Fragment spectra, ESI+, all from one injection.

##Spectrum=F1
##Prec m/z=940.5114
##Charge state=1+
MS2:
(71.0498) 42 (C4H7O+)
(81.0705) 19 (C6H9+)
(83.0497) 16 (C5H7O+)
(85.0290) 100 (C4H5O2+)
(95.0860) 23 (C7H11+)
(107.0859) 17 (C8H11+)
(109.1015) 25 (C8H13+)
(111.0444) 24 (C6H7O2+)
(119.0858) 16 (C9H11+)
(121.1014) 19 (C9H13+)
(123.1170) 12 (C9H15+)
(129.0548) 71 (C6H9O3+)
(135.1169) 15 (C10H15+)
(147.0653) 28 (C6H11O4+)
(147.1169) 13 (C11H15+)
(149.1326) 19 (C11H17+)
(153.0547) 10 (C8H9O3+)
(159.1170) 13 (C12H15+)
(161.1326) 17 (C12H17+)
(163.1481) 16 (C12H19+)
(175.1483) 12 (C13H19+)
(177.1639) 11 (C13H21+)
(201.1640) 12 (C15H21+)
(215.1795) 20 (C16H23+)
(239.0913) 23 (C12H15O5+)
(271.2420) 39 (C20H31+)
(275.1125) 14 (C12H19O7+)
(293.1231) 19 (C12H21O8+)
Annotation: [M+NH4]+ of C44H74O20: Hexsose-deoxyHexose + Hexsose-deoxyHexose + C20H32, C=CC(C)(CCC=C(C)CCC=C(C)CCC=C(C)COC1OC(COC2OC(C)C(O)C(O)C2O)C(O)C(O)C1O)OC1OC(CO)C(OC2OC(C)C(O)C(O)C2O)C(O)C1O, or an isomer much like it. Likely class: Prenol lipids. tR 344 s.

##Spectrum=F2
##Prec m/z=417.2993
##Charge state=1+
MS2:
(71.0498) 32 (C4H7O+)
(81.0706) 22 (C6H9+)
(85.0291) 51 (C4H5O2+)
(95.0861) 30 (C7H11+)
(107.0859) 19 (C8H11+)
(109.1016) 38 (C8H13+)
(119.0858) 20 (C9H11+)
(121.1015) 23 (C9H13+)
(123.1172) 15 (C9H15+)
(129.0549) 29 (C6H9O3+)
(135.1170) 17 (C10H15+)
(145.1013) 17 (C11H13+)
(147.1171) 17 (C11H15+)
(149.1327) 22 (C11H17+)
(159.1168) 20 (C12H15+)
(161.1326) 19 (C12H17+)
(173.1328) 15 (C13H17+)
(175.1484) 17 (C13H19+)
(187.1483) 14 (C14H19+)
(201.1642) 17 (C15H21+)
(213.1639) 15 (C16H21+)
(215.1796) 17 (C16H23+)
(257.2264) 27 (C19H29+)
(269.2264) 37 (C20H29+)
(271.2425) 17 (C20H31+)
(381.2791) 19 (C26H37O2+ (loss of 2 H2O))
(399.2897) 34 (C26H39O3+ (loss of H2O))
(417.3004) 100 (C26H41O4+ precursor)
Annotation: Ion formula C26H41O4+; adduct and structure open. tR 346 s.

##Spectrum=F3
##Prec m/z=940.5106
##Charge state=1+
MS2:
(71.0499) 47 (C4H7O+)
(81.0706) 21 (C6H9+)
(83.0498) 17 (C5H7O+)
(85.0291) 100 (C4H5O2+)
(95.0861) 25 (C7H11+)
(107.0860) 18 (C8H11+)
(109.1016) 27 (C8H13+)
(111.0445) 26 (C6H7O2+)
(119.0858) 15 (C9H11+)
(121.1015) 17 (C9H13+)
(123.1170) 13 (C9H15+)
(129.0549) 79 (C6H9O3+)
(135.1170) 17 (C10H15+)
(147.0653) 35 (C6H11O4+)
(147.1167) 14 (C11H15+)
(149.1328) 20 (C11H17+)
(153.0548) 11 (C8H9O3+)
(159.1173) 12 (C12H15+)
(161.1326) 21 (C12H17+)
(163.1484) 19 (C12H19+)
(175.1484) 13 (C13H19+)
(201.1639) 13 (C15H21+)
(215.1797) 22 (C16H23+)
(239.0917) 28 (C12H15O5+)
(257.1022) 12 (C12H17O6+)
(271.2422) 46 (C20H31+)
(275.1129) 17 (C12H19O7+)
(293.1230) 25 (C12H21O8+)
Annotation: [M+NH4]+ of C44H74O20: Hexsose-deoxyHexose + Hexsose-deoxyHexose + C20H32, C=CC(C)(CCC=C(C)CCC=C(C)CCC=C(C)COC1OC(COC2OC(C)C(O)C(O)C2O)C(O)C(O)C1O)OC1OC(CO)C(OC2OC(C)C(O)C(O)C2O)C(O)C1O, or an isomer much like it. Likely class: Prenol lipids. tR 347 s.

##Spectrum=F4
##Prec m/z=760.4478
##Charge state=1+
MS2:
(71.0499) 47 (C4H7O+)
(81.0705) 14 (C6H9+)
(83.0498) 16 (C5H7O+)
(85.0291) 100 (C4H5O2+)
(95.0861) 15 (C7H11+)
(107.0858) 14 (C8H11+)
(109.1017) 18 (C8H13+)
(111.0445) 20 (C6H7O2+)
(119.0861) 13 (C9H11+)
(121.1014) 12 (C9H13+)
(129.0549) 69 (C6H9O3+)
(135.1173) 13 (C10H15+)
(147.0654) 27 (C6H11O4+)
(147.1171) 9 (C11H15+)
(149.1329) 13 (C11H17+)
(153.0551) 11 (C8H9O3+)
(159.1169) 8 (C12H15+)
(161.1328) 9 (C12H17+)
(163.0602) 9 (C6H11O5+)
(163.1479) 11 (C12H19+)
(177.1642) 9 (C13H21+)
(184.0736) 11 (C9H12O4+•)
(201.0759) 8 (C9H13O5+)
(215.1799) 12 (C16H23+)
(239.0913) 17 (C12H15O5+)
(271.2428) 23 (C20H31+)
(275.1121) 11 (C12H19O7+)
(293.1232) 11 (C12H21O8+)
Annotation: Ion C38H66NO14+, likely [M+NH4]+ of C38H62O14; structure open. tR 347 s.

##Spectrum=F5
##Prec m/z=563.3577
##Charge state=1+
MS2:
(57.0344) 10 (C3H5O+)
(71.0499) 59 (C4H7O+)
(81.0704) 15 (C6H9+)
(83.0497) 11 (C5H7O+)
(85.0291) 100 (C4H5O2+)
(95.0498) 7 (C6H7O+)
(95.0861) 9 (C7H11+)
(99.0446) 7 (C5H7O2+)
(107.0860) 11 (C8H11+)
(109.1015) 20 (C8H13+)
(111.0444) 13 (C6H7O2+)
(119.0858) 13 (C9H11+)
(121.1016) 12 (C9H13+)
(123.1171) 8 (C9H15+)
(129.0549) 47 (C6H9O3+)
(135.1173) 8 (C10H15+)
(145.1012) 9 (C11H13+)
(147.0653) 8 (C6H11O4+)
(147.1169) 10 (C11H15+)
(149.1327) 12 (C11H17+)
(159.1171) 9 (C12H15+)
(161.1330) 10 (C12H17+)
(163.1483) 7 (C12H19+)
(201.1639) 7 (C15H21+)
(269.2261) 13 (C20H29+)
(399.2904) 11 (C26H39O3+)
(417.3029) 18
(563.3586) 17 (C32H51O8+ precursor)
Annotation: Ion formula C32H51O8+; adduct and structure open. tR 347 s.

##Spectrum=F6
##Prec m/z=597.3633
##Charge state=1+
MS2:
(71.0498) 52 (C4H7O+)
(81.0706) 22 (C6H9+)
(83.0497) 11 (C5H7O+)
(85.0291) 100 (C4H5O2+)
(95.0861) 25 (C7H11+)
(107.0859) 19 (C8H11+)
(109.1017) 31 (C8H13+)
(119.0857) 17 (C9H11+)
(121.1015) 28 (C9H13+)
(123.1171) 15 (C9H15+)
(129.0550) 42 (C6H9O3+)
(133.1015) 14 (C10H13+)
(135.1172) 16 (C10H15+)
(147.0655) 15 (C6H11O4+)
(147.1172) 12 (C11H15+)
(149.1325) 25 (C11H17+)
(159.1177) 16 (C12H15+)
(161.1324) 22 (C12H17+)
(163.1480) 20 (C12H19+)
(173.1330) 13 (C13H17+)
(175.1482) 13 (C13H19+)
(201.1644) 27 (C15H21+)
(215.1797) 14 (C16H23+)
(231.2106) 11 (C17H27+)
(269.2277) 14 (C20H29+)
(271.2426) 50 (C20H31+)
(417.2999) 11 (C26H41O4+)
(433.2959) 11 (C26H41O5+)
Annotation: Ion formula C32H53O10+; adduct and structure open. tR 347 s.

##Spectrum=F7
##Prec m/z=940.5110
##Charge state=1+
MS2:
(71.0499) 39 (C4H7O+)
(81.0705) 17 (C6H9+)
(83.0497) 12 (C5H7O+)
(85.0290) 100 (C4H5O2+)
(93.0704) 10 (C7H9+)
(95.0859) 22 (C7H11+)
(107.0860) 12 (C8H11+)
(109.1014) 23 (C8H13+)
(111.0444) 26 (C6H7O2+)
(119.0858) 12 (C9H11+)
(121.1014) 18 (C9H13+)
(123.1172) 15 (C9H15+)
(129.0549) 66 (C6H9O3+)
(135.1170) 14 (C10H15+)
(147.0653) 40 (C6H11O4+)
(147.1171) 11 (C11H15+)
(149.1328) 20 (C11H17+)
(153.0546) 9 (C8H9O3+)
(161.1320) 19 (C12H17+)
(163.1483) 17 (C12H19+)
(171.0655) 10 (C8H11O4+)
(177.1644) 13 (C13H21+)
(201.1634) 13 (C15H21+)
(215.1786) 20
(239.0927) 21 (C12H15O5+)
(271.2422) 48 (C20H31+)
(275.1131) 13 (C12H19O7+)
(293.1233) 25 (C12H21O8+)
Annotation: [M+NH4]+ of C44H74O20: Hexsose-deoxyHexose + Hexsose-deoxyHexose + C20H32, C=CC(C)(CCC=C(C)CCC=C(C)CCC=C(C)COC1OC(COC2OC(C)C(O)C(O)C2O)C(O)C(O)C1O)OC1OC(CO)C(OC2OC(C)C(O)C(O)C2O)C(O)C1O, or an isomer much like it. Likely class: Prenol lipids. tR 348 s.

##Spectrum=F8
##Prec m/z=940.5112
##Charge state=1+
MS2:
(71.0498) 43 (C4H7O+)
(81.0705) 22 (C6H9+)
(83.0498) 18 (C5H7O+)
(85.0290) 100 (C4H5O2+)
(95.0859) 23 (C7H11+)
(107.0859) 18 (C8H11+)
(109.1015) 27 (C8H13+)
(111.0444) 30 (C6H7O2+)
(119.0857) 18 (C9H11+)
(121.1014) 22 (C9H13+)
(123.1171) 15 (C9H15+)
(127.0389) 10 (C6H7O3+)
(129.0548) 71 (C6H9O3+)
(135.1168) 15 (C10H15+)
(147.0652) 31 (C6H11O4+)
(147.1169) 16 (C11H15+)
(149.1326) 22 (C11H17+)
(159.1173) 11 (C12H15+)
(161.1325) 22 (C12H17+)
(163.1480) 18 (C12H19+)
(175.1481) 17 (C13H19+)
(201.1639) 15 (C15H21+)
(215.1796) 20 (C16H23+)
(239.0911) 28 (C12H15O5+)
(257.1024) 11 (C12H17O6+)
(271.2420) 43 (C20H31+)
(275.1123) 14 (C12H19O7+)
(293.1230) 26 (C12H21O8+)
Annotation: [M+NH4]+ of C44H74O20: Hexsose-deoxyHexose + Hexsose-deoxyHexose + C20H32, C=CC(C)(CCC=C(C)CCC=C(C)CCC=C(C)COC1OC(COC2OC(C)C(O)C(O)C2O)C(O)C(O)C1O)OC1OC(CO)C(OC2OC(C)C(O)C(O)C2O)C(O)C1O, or an isomer much like it. Likely class: Prenol lipids. tR 349 s.

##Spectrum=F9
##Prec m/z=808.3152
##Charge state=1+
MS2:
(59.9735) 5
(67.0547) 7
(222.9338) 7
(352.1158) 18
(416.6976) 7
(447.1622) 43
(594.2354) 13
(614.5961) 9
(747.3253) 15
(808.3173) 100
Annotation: Unknown. tR 350 s.

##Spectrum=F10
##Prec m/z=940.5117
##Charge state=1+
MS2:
(71.0499) 45 (C4H7O+)
(81.0705) 24 (C6H9+)
(83.0497) 16 (C5H7O+)
(85.0290) 100 (C4H5O2+)
(95.0859) 22 (C7H11+)
(105.0704) 13 (C8H9+)
(107.0860) 18 (C8H11+)
(109.1015) 27 (C8H13+)
(111.0444) 24 (C6H7O2+)
(119.0858) 17 (C9H11+)
(121.1016) 21 (C9H13+)
(129.0549) 72 (C6H9O3+)
(135.1170) 15 (C10H15+)
(147.0654) 36 (C6H11O4+)
(147.1171) 13 (C11H15+)
(149.1329) 22 (C11H17+)
(153.0546) 13 (C8H9O3+)
(159.1174) 13 (C12H15+)
(161.1326) 14 (C12H17+)
(163.1479) 19 (C12H19+)
(175.1483) 14 (C13H19+)
(177.1636) 18 (C13H21+)
(201.1637) 16 (C15H21+)
(215.1791) 21 (C16H23+)
(239.0916) 23 (C12H15O5+)
(257.1018) 12 (C12H17O6+)
(271.2417) 49 (C20H31+)
(293.1232) 24 (C12H21O8+)
Annotation: [M+NH4]+ of C44H74O20: Hexsose-deoxyHexose + Hexsose-deoxyHexose + C20H32, C=CC(C)(CCC=C(C)CCC=C(C)CCC=C(C)COC1OC(COC2OC(C)C(O)C(O)C2O)C(O)C(O)C1O)OC1OC(CO)C(OC2OC(C)C(O)C(O)C2O)C(O)C1O, or an isomer much like it. Likely class: Prenol lipids. tR 350 s.

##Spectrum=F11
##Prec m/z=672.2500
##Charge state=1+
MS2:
(93.0705) 10 (C7H9+)
(97.0289) 6 (C5H5O2+)
(99.0445) 13 (C5H7O2+)
(121.0651) 16 (C8H9O+)
(127.0392) 15 (C6H7O3+)
(135.0803) 8 (C9H11O+)
(147.1167) 11 (C11H15+)
(157.1010) 6 (C12H13+)
(171.1170) 8 (C13H15+)
(173.0969) 12 (C12H13O+)
(175.1120) 10 (C12H15O+)
(189.1281) 23 (C13H17O+)
(199.1126) 10 (C14H15O+)
(207.1382) 28 (C13H19O2+)
(213.0394) 15 (C9H9O6+)
(215.1070) 7 (C14H15O2+)
(217.1225) 73 (C14H17O2+)
(231.0506) 11 (C9H11O7+)
(233.1177) 7 (C14H17O3+)
(235.1328) 100 (C14H19O3+)
(253.1437) 45 (C14H21O4+)
(297.1479) 6
(325.1430) 14 (C20H21O4+)
(343.1533) 9
(419.1708) 8 (C22H27O8+)
(429.1540) 8 (C23H25O8+)
(447.1642) 20 (C23H27O9+)
(465.1754) 18 (C23H29O10+)
Annotation: Ion C30H42NO16+, likely [M+NH4]+ of C30H38O16; structure open. tR 351 s.

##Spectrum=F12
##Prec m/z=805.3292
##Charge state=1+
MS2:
(166.0863) 10 (C9H12NO2+)
(204.0656) 30 (C11H10NO3+)
(269.1281) 12 (C16H17N2O2+)
(273.1246) 6 (C15H17N2O3+)
(285.1246) 4
(287.1388) 17 (C16H19N2O3+)
(299.1392) 5 (C17H19N2O3+)
(325.1181) 25 (C18H17N2O4+)
(343.1306) 5
(357.1443) 20 (C19H21N2O5+)
(399.1596) 4 (C26H23O4+)
(446.1723) 19 (C25H24N3O5+)
(458.1715) 57 (C26H24N3O5+)
(487.1735) 8
(490.1973) 11 (C27H28N3O6+)
(569.2412) 8
(593.2393) 12
(611.2504) 100
(643.2792) 12
(773.3032) 21 (C40H45N4O12+ (loss of CH4O))
Annotation: Level 2: Ep-PxB-5 | C41H48N4O13 | [M+H]+ | C=CC1=C(C)C(=Cc2[nH]c(C3c4[nH]c(Cc5[nH]c(C=O)c(C)c5CCOC5OC(CO)C(O)C(O)C5O)c(C)c4C(=O)C3C(=O)OC)c(CCC(=O)O)c2C)NC1=O Isomers are not excluded. tR 352 s.

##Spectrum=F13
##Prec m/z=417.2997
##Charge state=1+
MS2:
(71.0499) 35 (C4H7O+)
(81.0706) 21 (C6H9+)
(85.0291) 51 (C4H5O2+)
(95.0862) 29 (C7H11+)
(107.0857) 17 (C8H11+)
(109.1016) 39 (C8H13+)
(119.0858) 23 (C9H11+)
(121.1015) 23 (C9H13+)
(129.0547) 29 (C6H9O3+)
(133.1014) 14 (C10H13+)
(135.1169) 22 (C10H15+)
(145.1013) 15 (C11H13+)
(147.1168) 20 (C11H15+)
(149.1328) 25 (C11H17+)
(159.1169) 21 (C12H15+)
(161.1326) 21 (C12H17+)
(163.1479) 16 (C12H19+)
(175.1488) 14 (C13H19+)
(189.1642) 16 (C14H21+)
(201.1639) 19 (C15H21+)
(213.1642) 14 (C16H21+)
(257.2271) 26 (C19H29+)
(269.2265) 38 (C20H29+)
(271.2424) 15 (C20H31+)
(283.2419) 16 (C21H31+)
(381.2791) 17 (C26H37O2+ (loss of 2 H2O))
(399.2897) 32 (C26H39O3+ (loss of H2O))
(417.3002) 100 (C26H41O4+ precursor)
Annotation: Ion formula C26H41O4+; adduct and structure open. tR 353 s.

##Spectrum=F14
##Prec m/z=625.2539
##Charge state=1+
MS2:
(121.0651) 57 (C8H9O+)
(201.0548) 59 (C12H9O3+)
(265.0862) 4 (C17H13O3+)
(272.1279) 11 (C16H18NO3+)
(297.1118) 8 (C18H17O4+)
(323.0916) 12 (C19H15O5+)
(325.1068) 13 (C19H17O5+)
(351.0865) 5 (C20H15O6+)
(364.1180) 14 (C21H18NO5+)
(368.1130) 5 (C20H18NO6+)
(460.1756) 17 (C27H26NO6+)
(462.1921) 13 (C27H28NO6+)
(488.1710) 100 (C28H26NO7+)
Annotation: Ion C36H37N2O8+, likely [M+H]+ of C36H36N2O8; structure open. tR 354 s.
Structure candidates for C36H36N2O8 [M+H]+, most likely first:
Cannabisin D, COc1cc(C2c3cc(O)c(OC)cc3C=C(C(=O)NCCc3ccc(O)cc3)C2C(=O)NCCc2ccc(O)cc2)ccc1O 0.10
Grossamide or its isomer, COc1cc(C2Oc3c(OC)cc(C=CC(=O)NCCc4ccc(O)cc4)cc3C2C(=O)NCCc2ccc(O)cc2)ccc1O 0.09
Heliotropamide, COc1cc(C=C2C(=O)N(CCc3ccc(O)cc3)C(c3ccc(O)c(OC)c3)C2C(=O)NCCc2ccc(O)cc2)ccc1O 0.05
COc1cc(C=C(C(=O)NCCc2ccc(O)cc2)C(=Cc2ccc(O)c(OC)c2)C(=O)NCCc2ccc(O)cc2)ccc1O 0.05
COc1cc(C2c3cc(O)c(OC)cc3C(=CC(=O)NCCc3ccc(O)cc3)C2C(=O)NCCc2ccc(O)cc2)ccc1O 0.05
something else 0.66

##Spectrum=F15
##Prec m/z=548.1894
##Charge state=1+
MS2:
(159.1167) 6 (C12H15+)
(160.0734) 7 (C8H11NNaO+)
(186.0527) 16 (C9H9NNaO2+)
(187.0607) 9 (C8H11O5+)
(189.0518) 3 (C9H10NaO3+)
(215.0320) 3 (C10H8NaO4+)
(218.0549) 5 (C10H11NaO4+•)
(219.0645) 2
(228.0629) 1 (C11H11NNaO3+)
(259.0587) 2 (C12H12NaO5+)
(322.1050) 2 (C17H17NNaO4+)
(335.1130) 3 (C17H19O7+)
(336.1208) 29 (C18H19NNaO4+)
(352.1148) 4 (C17H20O8+•)
(353.1245) 4 (C17H21O8+)
(548.1894) 100 (C28H31NNaO9+ precursor)
Annotation: Ion C28H31NNaO9+, likely [M+Na]+ of C28H31NO9; structure open. tR 355 s.

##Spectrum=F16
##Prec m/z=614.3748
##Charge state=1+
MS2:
(57.0707) 9 (C4H9+)
(71.0863) 11 (C5H11+)
(85.0290) 13 (C4H5O2+)
(85.1018) 9 (C6H13+)
(115.0755) 5 (C6H11O2+)
(127.0394) 5 (C6H7O3+)
(129.0912) 6 (C7H13O2+)
(143.1068) 7 (C8H15O2+)
(145.0497) 12 (C6H9O4+)
(157.1224) 10 (C9H17O2+)
(163.0607) 5 (C6H11O5+)
(167.1431) 4 (C11H19O+)
(171.1378) 10 (C10H19O2+)
(185.1538) 11 (C11H21O2+)
(199.1694) 8 (C12H23O2+)
(219.2110) 13 (C16H27+)
(237.2214) 24 (C16H29O+)
(255.2319) 100 (C16H31O2+)
Annotation: Ion C28H56NO13+, likely [M+NH4]+ of C28H52O13; structure open. tR 355 s.

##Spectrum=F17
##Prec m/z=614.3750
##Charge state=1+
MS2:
(57.0710) 9 (C4H9+)
(71.0866) 8 (C5H11+)
(85.0289) 15 (C4H5O2+)
(85.1021) 7 (C6H13+)
(97.0295) 4 (C5H5O2+)
(115.0760) 6 (C6H11O2+)
(127.0396) 5 (C6H7O3+)
(129.0918) 5 (C7H13O2+)
(139.1121) 5 (C9H15O+)
(143.1068) 6 (C8H15O2+)
(145.0501) 8 (C6H9O4+)
(157.1231) 9 (C9H17O2+)
(167.1449) 5
(171.1387) 9 (C10H19O2+)
(185.1540) 13 (C11H21O2+)
(199.1704) 11 (C12H23O2+)
(219.2113) 10 (C16H27+)
(237.2215) 21 (C16H29O+)
(255.2316) 100 (C16H31O2+)
Annotation: Ion C28H56NO13+, likely [M+NH4]+ of C28H52O13; structure open. tR 356 s.

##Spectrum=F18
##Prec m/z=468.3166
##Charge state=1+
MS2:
(57.0707) 7 (C4H9+)
(69.0342) 14 (C4H5O+)
(73.0290) 49 (C3H5O2+)
(81.0706) 12 (C6H9+)
(83.0860) 19 (C6H11+)
(85.0290) 89 (C4H5O2+)
(85.0653) 12 (C5H9O+)
(97.0288) 48 (C5H5O2+)
(97.1015) 13 (C7H13+)
(109.0290) 9 (C6H5O2+)
(111.1170) 10 (C8H15+)
(115.0393) 38 (C5H7O3+)
(123.1173) 15 (C9H15+)
(127.0391) 51 (C6H7O3+)
(133.0498) 55 (C5H9O4+)
(137.1326) 18 (C10H17+)
(145.0496) 71 (C6H9O4+)
(163.0608) 21 (C6H11O5+)
(183.1380) 8 (C11H19O2+)
(193.1953) 76 (C14H25+)
(211.2057) 100 (C14H27O+)
(217.1951) 11 (C16H25+)
(223.0602) 8 (C11H11O5+)
(235.2062) 14 (C16H27O+)
(241.0722) 10
(253.2167) 16 (C16H29O2+)
(259.0829) 8
(271.2269) 84 (C16H31O3+)
Annotation: Ion C22H46NO9+, likely [M+NH4]+ of C22H42O9; structure open. tR 357 s.

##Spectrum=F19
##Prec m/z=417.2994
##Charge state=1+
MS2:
(71.0498) 33 (C4H7O+)
(81.0704) 19 (C6H9+)
(85.0290) 44 (C4H5O2+)
(93.0705) 13 (C7H9+)
(95.0860) 25 (C7H11+)
(107.0856) 18 (C8H11+)
(109.1016) 36 (C8H13+)
(119.0859) 19 (C9H11+)
(121.1016) 22 (C9H13+)
(123.1172) 15 (C9H15+)
(129.0549) 22 (C6H9O3+)
(135.1169) 16 (C10H15+)
(145.1009) 14 (C11H13+)
(147.1169) 16 (C11H15+)
(149.1327) 23 (C11H17+)
(159.1167) 19 (C12H15+)
(161.1326) 17 (C12H17+)
(163.1484) 14 (C12H19+)
(173.1327) 15 (C13H17+)
(175.1482) 16 (C13H19+)
(189.1633) 15 (C14H21+)
(201.1643) 19 (C15H21+)
(257.2266) 32 (C19H29+)
(269.2267) 42 (C20H29+)
(283.2428) 14 (C21H31+)
(381.2782) 16 (C26H37O2+ (loss of 2 H2O))
(399.2892) 32 (C26H39O3+ (loss of H2O))
(417.3002) 100 (C26H41O4+ precursor)
Annotation: Ion formula C26H41O4+; adduct and structure open. tR 358 s.

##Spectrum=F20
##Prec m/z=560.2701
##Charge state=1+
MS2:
(69.0706) 9 (C5H9+)
(85.0290) 30 (C4H5O2+)
(87.0083) 6 (C3H3O3+)
(97.0289) 14 (C5H5O2+)
(105.0187) 33 (C3H5O4+)
(107.0859) 10 (C8H11+)
(109.0288) 13 (C6H5O2+)
(111.0809) 6 (C7H11O+)
(119.0859) 17 (C9H11+)
(127.0392) 40 (C6H7O3+)
(133.1014) 5 (C10H13+)
(143.0857) 15 (C11H11+)
(145.0497) 23 (C6H9O4+)
(149.0598) 6 (C9H9O2+)
(157.1013) 26 (C12H13+)
(159.0289) 9 (C6H7O5+)
(159.1171) 7 (C12H15+)
(161.0962) 9 (C11H13O+)
(175.1482) 7 (C13H19+)
(189.0394) 8 (C7H9O6+)
(189.1639) 19 (C14H21+)
(199.1483) 56 (C15H19+)
(217.1589) 100 (C15H21O+)
(223.1482) 8 (C17H19+)
(231.0502) 15 (C9H11O7+)
(259.1695) 7 (C17H23O2+)
(289.0917) 6 (C12H17O8+)
(465.2126) 10 (C24H33O9+ (loss of C2H9NO3))
Annotation: Ion C26H42NO12+, likely [M+NH4]+ of C26H38O12; structure open. tR 359 s.

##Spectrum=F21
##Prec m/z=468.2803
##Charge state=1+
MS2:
(57.0344) 7 (C3H5O+)
(69.0343) 16 (C4H5O+)
(69.0708) 7 (C5H9+)
(71.0501) 4 (C4H7O+)
(73.0291) 62 (C3H5O2+)
(81.0704) 5 (C6H9+)
(83.0864) 16 (C6H11+)
(85.0290) 93 (C4H5O2+)
(87.0449) 5 (C4H7O2+)
(87.9937) 5
(97.0289) 58 (C5H5O2+)
(99.0447) 6 (C5H7O2+)
(103.0394) 5 (C4H7O3+)
(109.0290) 9 (C6H5O2+)
(115.0395) 45 (C5H7O3+)
(127.0391) 43 (C6H7O3+)
(133.0497) 74 (C5H9O4+)
(145.0497) 100 (C6H9O4+)
(150.0766) 9 (C5H12NO4+)
(163.0600) 22 (C6H11O5+)
(199.0611) 7 (C9H11O5+)
(223.0604) 16 (C11H11O5+)
(241.0707) 16 (C11H13O6+)
(253.1787) 6
(259.0809) 10
(271.1901) 7 (C15H27O4+)
(343.0442) 5
Annotation: Ion C21H42NO10+, likely [M+NH4]+ of C21H38O10; structure open. tR 359 s.

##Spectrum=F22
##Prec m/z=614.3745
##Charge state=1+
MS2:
(57.0708) 8 (C4H9+)
(71.0862) 9 (C5H11+)
(85.0290) 48 (C4H5O2+)
(85.1018) 7 (C6H13+)
(97.0291) 9 (C5H5O2+)
(115.0758) 5 (C6H11O2+)
(127.0392) 18 (C6H7O3+)
(129.0914) 8 (C7H13O2+)
(143.1066) 7 (C8H15O2+)
(145.0497) 44 (C6H9O4+)
(157.1226) 7 (C9H17O2+)
(163.0603) 15 (C6H11O5+)
(171.1382) 10 (C10H19O2+)
(185.1537) 12 (C11H21O2+)
(199.1690) 8 (C12H23O2+)
(219.2111) 11 (C16H27+)
(237.2214) 19 (C16H29O+)
(255.2319) 100 (C16H31O2+)
Annotation: Ion C28H56NO13+, likely [M+NH4]+ of C28H52O13; structure open. tR 361 s.

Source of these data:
Study organism: Viridiplantae
Instrument: Orbitrap Fusion
Study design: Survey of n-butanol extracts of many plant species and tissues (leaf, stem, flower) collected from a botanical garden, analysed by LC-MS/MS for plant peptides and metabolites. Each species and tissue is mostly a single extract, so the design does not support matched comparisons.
Setting: botanical garden, adult live plants
Data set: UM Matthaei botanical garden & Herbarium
